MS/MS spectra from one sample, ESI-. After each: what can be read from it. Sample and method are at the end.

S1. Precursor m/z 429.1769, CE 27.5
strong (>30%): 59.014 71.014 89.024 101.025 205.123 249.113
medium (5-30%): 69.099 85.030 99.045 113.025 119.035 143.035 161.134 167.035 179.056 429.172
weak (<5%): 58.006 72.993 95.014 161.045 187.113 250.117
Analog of 12:4+3O fatty acyl hexoside (O=C(O)CC1CCC(=O)C1CC=CCCOC1OC(CO)C(O)C(O)C1O); mass difference +42.0106, +C2H2O. So [M-H]- of C20H30O10. Reads as an acetyl group added. The link is tentative. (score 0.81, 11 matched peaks).
Fragment ions: m/z 59.014 C2H3O2-; m/z 71.014 C3H3O2-; m/z 85.030 C4H5O2-; m/z 89.024 C3H5O3-; m/z 95.014 C5H3O2-; m/z 99.045 C5H7O2-; m/z 101.025 C4H5O3-; m/z 113.025 C5H5O3-; m/z 119.035 C4H7O4-; m/z 143.035 C6H7O4-; m/z 161.045 C6H9O5-; m/z 205.123 C13H17O2-; m/z 249.113 C14H17O4-; m/z 429.172 precursor

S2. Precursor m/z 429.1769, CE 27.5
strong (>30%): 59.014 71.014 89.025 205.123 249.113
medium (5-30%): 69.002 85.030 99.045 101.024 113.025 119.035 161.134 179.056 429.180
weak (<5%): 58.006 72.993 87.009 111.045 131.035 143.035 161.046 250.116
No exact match. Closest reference: 12:4+3O fatty acyl hexoside, O=C(O)CC1CCC(=O)C1CC=CCCOC1OC(CO)C(O)C(O)C1O ([M-H]- 387.1661), shifted by +42.0106 (+C2H2O). So [M-H]- of C20H30O10. Reads as an acetyl group added. The formula is firmer than the structure. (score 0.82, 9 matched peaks).
Fragment ions: m/z 59.014 C2H3O2-; m/z 71.014 C3H3O2-; m/z 85.030 C4H5O2-; m/z 87.009 C3H3O3-; m/z 89.025 C3H5O3-; m/z 99.045 C5H7O2-; m/z 101.024 C4H5O3-; m/z 113.025 C5H5O3-; m/z 119.035 C4H7O4-; m/z 131.035 C5H7O4-; m/z 143.035 C6H7O4-; m/z 161.046 C6H9O5-; m/z 205.123 C13H17O2-; m/z 249.113 C14H17O4-; m/z 429.180 precursor

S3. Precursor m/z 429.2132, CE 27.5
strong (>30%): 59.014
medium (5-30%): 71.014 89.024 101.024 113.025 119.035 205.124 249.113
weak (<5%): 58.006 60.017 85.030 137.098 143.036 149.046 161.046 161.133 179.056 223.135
Ion C21H33O9-, likely [M-H]- of C21H34O9; structure open.
Fragment ions: m/z 59.014 C2H3O2-; m/z 71.014 C3H3O2-; m/z 89.024 C3H5O3-; m/z 101.024 C4H5O3-; m/z 113.025 C5H5O3-; m/z 119.035 C4H7O4-; m/z 205.124 C13H17O2-; m/z 249.113 C14H17O4-

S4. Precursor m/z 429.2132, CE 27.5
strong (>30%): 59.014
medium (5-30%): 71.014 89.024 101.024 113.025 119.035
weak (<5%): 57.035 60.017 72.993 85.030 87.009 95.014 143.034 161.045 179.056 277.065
Composition C21H33O9-; not identified further.
Fragment ions: m/z 59.014 C2H3O2-; m/z 71.014 C3H3O2-; m/z 89.024 C3H5O3-; m/z 101.024 C4H5O3-; m/z 113.025 C5H5O3-; m/z 119.035 C4H7O4-; m/z 179.056 C6H11O6-

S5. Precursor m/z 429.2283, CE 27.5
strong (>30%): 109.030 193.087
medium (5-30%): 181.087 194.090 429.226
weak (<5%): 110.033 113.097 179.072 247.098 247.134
Ion C25H33O6-, likely [M-H]- of C25H34O6; structure open. Class: Organooxygen compounds.
Fragment ions: m/z 109.030 C6H5O2-; m/z 181.087 C10H13O3-; m/z 193.087 C11H13O3-; m/z 429.226 precursor

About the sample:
Study organism: Callistemon rigidus
Acquired on: Q Exactive
Project: Reference metabolome of Callistemon rigidus, several tissues, redundant spectra removed
